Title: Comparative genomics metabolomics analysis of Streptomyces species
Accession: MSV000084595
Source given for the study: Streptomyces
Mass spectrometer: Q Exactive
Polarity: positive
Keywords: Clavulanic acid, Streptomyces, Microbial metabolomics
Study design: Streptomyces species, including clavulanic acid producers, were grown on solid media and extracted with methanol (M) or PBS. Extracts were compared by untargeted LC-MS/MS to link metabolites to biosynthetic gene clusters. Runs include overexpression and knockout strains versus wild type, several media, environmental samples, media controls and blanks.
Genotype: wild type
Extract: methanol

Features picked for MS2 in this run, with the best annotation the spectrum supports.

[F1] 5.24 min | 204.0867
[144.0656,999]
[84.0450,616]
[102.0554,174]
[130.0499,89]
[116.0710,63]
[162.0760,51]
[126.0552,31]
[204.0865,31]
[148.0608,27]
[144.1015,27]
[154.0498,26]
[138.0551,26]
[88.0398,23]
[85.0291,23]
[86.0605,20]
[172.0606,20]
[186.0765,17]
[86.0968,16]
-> Peaks explained: 144.0656 C6H10NO3+, 130.0499 C5H8NO3+, 102.0554 C4H8NO2+, 84.0450 C4H6NO+. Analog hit: N-acetyl-dl-glutamic acid | CC(=O)NC(CCC(=O)O)C(=O)O | [M+H]+ | delta +14.0157 | +CH2. Likely C8H13NO5, observed as [M+H]+. Suggests one more CH2 (methylated form or homolog). Treat the relationship as a lead only.

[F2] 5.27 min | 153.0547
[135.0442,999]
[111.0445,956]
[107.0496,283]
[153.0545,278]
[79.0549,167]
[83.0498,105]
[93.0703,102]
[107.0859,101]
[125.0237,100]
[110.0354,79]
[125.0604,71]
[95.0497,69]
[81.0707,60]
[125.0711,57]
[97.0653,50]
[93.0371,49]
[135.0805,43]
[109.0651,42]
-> Peaks explained: 135.0442 C8H7O2+, 125.0237 C6H5O3+, 111.0445 C6H7O2+, 107.0496 C7H7O+, 83.0498 C5H7O+, 79.0549 C6H7+. The ion is C8H9O3+. Confidence 1.00.

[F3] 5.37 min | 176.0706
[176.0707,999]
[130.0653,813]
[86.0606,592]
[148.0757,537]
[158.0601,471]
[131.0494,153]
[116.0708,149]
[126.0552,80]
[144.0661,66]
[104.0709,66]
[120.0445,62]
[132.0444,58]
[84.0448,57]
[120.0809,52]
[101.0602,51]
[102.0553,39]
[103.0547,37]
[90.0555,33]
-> The ion is C10H10NO2+. Confidence 0.97.

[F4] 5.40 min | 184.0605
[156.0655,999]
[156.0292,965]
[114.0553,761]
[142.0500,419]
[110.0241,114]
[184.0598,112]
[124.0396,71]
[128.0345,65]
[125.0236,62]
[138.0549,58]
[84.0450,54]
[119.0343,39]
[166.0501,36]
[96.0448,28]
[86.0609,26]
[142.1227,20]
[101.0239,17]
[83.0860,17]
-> Peaks explained: 156.0655 C7H10NO3+, 156.0292 C6H6NO4+. The ion is C8H10NO4+. Confidence 1.00.

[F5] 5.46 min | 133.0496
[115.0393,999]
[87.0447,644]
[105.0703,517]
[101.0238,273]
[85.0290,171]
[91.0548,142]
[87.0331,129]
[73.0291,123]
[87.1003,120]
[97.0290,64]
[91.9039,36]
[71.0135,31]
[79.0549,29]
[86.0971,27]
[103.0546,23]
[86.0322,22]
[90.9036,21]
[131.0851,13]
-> Ion C5H9O4+, likely [M+H]+ of C5H8O4; structure open. Confidence 0.97.
Possible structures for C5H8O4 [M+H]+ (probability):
4-Methoxy-4-oxobutanoic acid, COC(=O)CCC(=O)O (0.18)
Glutaric acid, O=C(O)CCCC(=O)O (0.04)
not listed (0.78)

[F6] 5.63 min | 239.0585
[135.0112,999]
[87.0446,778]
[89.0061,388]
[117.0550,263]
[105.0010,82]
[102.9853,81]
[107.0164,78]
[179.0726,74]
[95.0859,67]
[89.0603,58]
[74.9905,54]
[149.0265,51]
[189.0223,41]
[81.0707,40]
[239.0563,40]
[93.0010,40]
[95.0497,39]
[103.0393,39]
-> Fragment formulas: 135.0112 C4H7O3S+, 89.0061 C3H5OS+, 87.0446 C4H7O2+. Ion C8H15O6S+, likely [M+H]+ of C8H14O6S; structure open. Confidence 0.95.
Possible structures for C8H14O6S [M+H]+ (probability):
COC(=O)C(O)CSCC(O)C(=O)OC (in silico) (0.13)
COC(CSCC(OC)C(=O)O)C(=O)O (in silico) (0.06)
not listed (0.81)

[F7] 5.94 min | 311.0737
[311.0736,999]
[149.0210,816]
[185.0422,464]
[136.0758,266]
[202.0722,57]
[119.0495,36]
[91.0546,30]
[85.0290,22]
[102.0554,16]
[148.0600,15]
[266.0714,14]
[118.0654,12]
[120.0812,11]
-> Fragments: 185.0422 C6H10NaO5+, 149.0210 C6H6NaO3+, 119.0495 C8H7O+. Ion C12H16NaO8+, likely [M+Na]+ of C12H16O8; structure open. Confidence 0.98.
Possible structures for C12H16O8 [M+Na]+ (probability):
Glucosylisomaltol, CC(=O)c1occc1OC1OC(CO)C(O)C(O)C1O (0.10)
Cc1occc(=O)c1OC1OC(CO)C(O)C(O)C1O (0.09)
not listed (0.81)

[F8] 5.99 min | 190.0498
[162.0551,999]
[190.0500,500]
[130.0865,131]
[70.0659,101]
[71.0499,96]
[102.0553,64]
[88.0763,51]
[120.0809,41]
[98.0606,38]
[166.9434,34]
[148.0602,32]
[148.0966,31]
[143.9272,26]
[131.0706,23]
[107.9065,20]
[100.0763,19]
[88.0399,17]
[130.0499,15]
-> Ion C10H8NO3+, likely [M+H]+ of C10H7NO3; structure open. Confidence 0.93.
Possible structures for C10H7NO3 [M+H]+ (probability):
Kynurenic acid, O=C(O)c1cc(=O)c2ccccc2[nH]1 (0.30)
8-hydroxy-2-quinolinecarboxylic acid, O=C(O)c1ccc2cccc(O)c2n1 (0.04)
not listed (0.66)

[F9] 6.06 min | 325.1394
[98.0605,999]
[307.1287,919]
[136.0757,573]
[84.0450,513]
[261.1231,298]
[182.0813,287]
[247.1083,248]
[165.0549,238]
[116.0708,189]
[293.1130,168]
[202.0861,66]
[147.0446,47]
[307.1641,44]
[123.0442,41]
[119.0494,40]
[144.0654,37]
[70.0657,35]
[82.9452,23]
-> Ion C15H21N2O6+, likely [M+H]+ of C15H20N2O6; structure open. Confidence 1.00.

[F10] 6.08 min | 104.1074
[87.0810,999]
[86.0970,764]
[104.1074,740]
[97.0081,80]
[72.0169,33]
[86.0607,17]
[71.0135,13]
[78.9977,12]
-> Fragment formulas: 87.0810 C5H11O+, 86.0970 C5H12N+. The ion is C5H14NO+. Confidence 0.99.

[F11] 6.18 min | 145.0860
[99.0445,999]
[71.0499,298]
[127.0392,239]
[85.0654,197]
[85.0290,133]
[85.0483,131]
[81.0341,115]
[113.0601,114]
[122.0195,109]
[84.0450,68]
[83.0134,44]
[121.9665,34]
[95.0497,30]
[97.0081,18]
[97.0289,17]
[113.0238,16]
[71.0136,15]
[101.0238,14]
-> Peaks explained: 99.0445 C5H7O2+, 71.0499 C4H7O+. Ion C7H13O3+, likely [M+H]+ of C7H12O3; structure open. Confidence 0.98.
Possible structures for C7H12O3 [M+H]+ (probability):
Ethyl levulinate, CCOC(=O)CCC(C)=O (0.26)
not listed (0.74)

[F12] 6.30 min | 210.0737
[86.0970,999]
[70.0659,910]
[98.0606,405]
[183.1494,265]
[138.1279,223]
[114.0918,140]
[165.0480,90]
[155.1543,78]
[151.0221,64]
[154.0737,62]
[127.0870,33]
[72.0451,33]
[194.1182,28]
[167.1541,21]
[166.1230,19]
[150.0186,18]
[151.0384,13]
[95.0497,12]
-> The ion is C8H13NNaO4+. Another ion of the same compound would help confirm this. Confidence 0.97.

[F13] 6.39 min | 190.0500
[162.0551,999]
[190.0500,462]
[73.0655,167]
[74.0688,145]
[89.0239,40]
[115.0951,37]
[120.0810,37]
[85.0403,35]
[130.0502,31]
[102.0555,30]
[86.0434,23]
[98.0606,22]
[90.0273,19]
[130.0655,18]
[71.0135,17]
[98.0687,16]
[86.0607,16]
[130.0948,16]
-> Ion C10H8NO3+, likely [M+H]+ of C10H7NO3; structure open. Confidence 0.92.
Possible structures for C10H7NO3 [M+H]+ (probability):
Kynurenic acid, O=C(O)c1cc(=O)c2ccccc2[nH]1 (0.30)
8-hydroxy-2-quinolinecarboxylic acid, O=C(O)c1ccc2cccc(O)c2n1 (0.05)
not listed (0.65)

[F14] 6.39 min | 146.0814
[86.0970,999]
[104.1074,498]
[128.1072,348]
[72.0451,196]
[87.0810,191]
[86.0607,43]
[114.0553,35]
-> Fragment formulas: 87.0810 C5H11O+, 86.0607 C4H8NO+, 72.0451 C3H6NO+. Ion C6H12NO3+, likely [M+H]+ of C6H11NO3; structure open. Confidence 0.98.
Possible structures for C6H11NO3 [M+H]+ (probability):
2-acetamidobutanoic acid, CCC(NC(C)=O)C(=O)O (0.13)
ethyl 2-acetamidoacetate, CCOC(=O)CNC(C)=O (0.05)
not listed (0.82)

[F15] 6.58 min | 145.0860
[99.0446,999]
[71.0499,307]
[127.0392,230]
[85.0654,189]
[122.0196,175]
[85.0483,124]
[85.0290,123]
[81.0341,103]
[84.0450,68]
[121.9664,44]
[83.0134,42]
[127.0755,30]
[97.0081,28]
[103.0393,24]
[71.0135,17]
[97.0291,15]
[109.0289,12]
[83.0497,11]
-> Fragments: 99.0446 C5H7O2+, 85.0654 C5H9O+, 85.0290 C4H5O2+, 83.0134 C4H3O2+, 81.0341 C5H5O+, 71.0499 C4H7O+. Ion C7H13O3+, likely [M+H]+ of C7H12O3; structure open. Confidence 0.98.
Possible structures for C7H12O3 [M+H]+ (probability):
Ethyl levulinate, CCOC(=O)CCC(C)=O (0.26)
not listed (0.74)

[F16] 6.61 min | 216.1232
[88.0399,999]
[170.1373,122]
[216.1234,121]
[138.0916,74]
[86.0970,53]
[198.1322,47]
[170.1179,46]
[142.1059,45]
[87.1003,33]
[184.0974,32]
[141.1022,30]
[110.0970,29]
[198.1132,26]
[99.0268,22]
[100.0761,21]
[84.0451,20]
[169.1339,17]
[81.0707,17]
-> Assigned ions: 138.0916 C8H12NO+, 88.0399 C3H6NO2+. Ion C10H18NO4+, likely [M+H]+ of C10H17NO4; structure open. Confidence 0.95.

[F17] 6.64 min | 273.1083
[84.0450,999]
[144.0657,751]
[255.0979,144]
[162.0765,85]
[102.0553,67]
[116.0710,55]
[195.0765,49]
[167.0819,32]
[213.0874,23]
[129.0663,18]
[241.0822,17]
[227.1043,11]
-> Peaks explained: 255.0979 C11H15N2O5+, 162.0765 C6H12NO4+, 144.0657 C6H10NO3+, 84.0450 C4H6NO+. The ion is C11H17N2O6+. Confidence 1.00.

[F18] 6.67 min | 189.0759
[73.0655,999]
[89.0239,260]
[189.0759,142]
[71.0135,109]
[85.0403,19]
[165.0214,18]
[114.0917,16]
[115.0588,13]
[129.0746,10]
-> Assigned ions: 89.0239 C3H5O3+, 73.0655 C4H9O+, 71.0135 C3H3O2+. The ion is C8H13O5+. Confidence 0.99.

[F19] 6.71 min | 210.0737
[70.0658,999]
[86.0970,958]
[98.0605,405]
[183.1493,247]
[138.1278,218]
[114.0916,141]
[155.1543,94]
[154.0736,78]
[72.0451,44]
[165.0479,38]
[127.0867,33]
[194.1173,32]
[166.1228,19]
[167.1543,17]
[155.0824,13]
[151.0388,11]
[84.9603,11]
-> Ion C8H13NNaO4+, likely [M+Na]+ of C8H13NO4; structure open. Likely class: Carboxylic acids and derivatives. Another ion of the same compound would help confirm this. Confidence 0.90.

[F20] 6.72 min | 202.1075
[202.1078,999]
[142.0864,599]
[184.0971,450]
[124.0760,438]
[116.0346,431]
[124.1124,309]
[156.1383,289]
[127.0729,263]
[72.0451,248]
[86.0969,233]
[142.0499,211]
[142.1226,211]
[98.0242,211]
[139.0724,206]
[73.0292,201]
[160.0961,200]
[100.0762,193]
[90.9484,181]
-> Assigned ions: 184.0971 C9H14NO3+, 142.0864 C7H12NO2+. The ion is C9H16NO4+. Confidence 1.00.
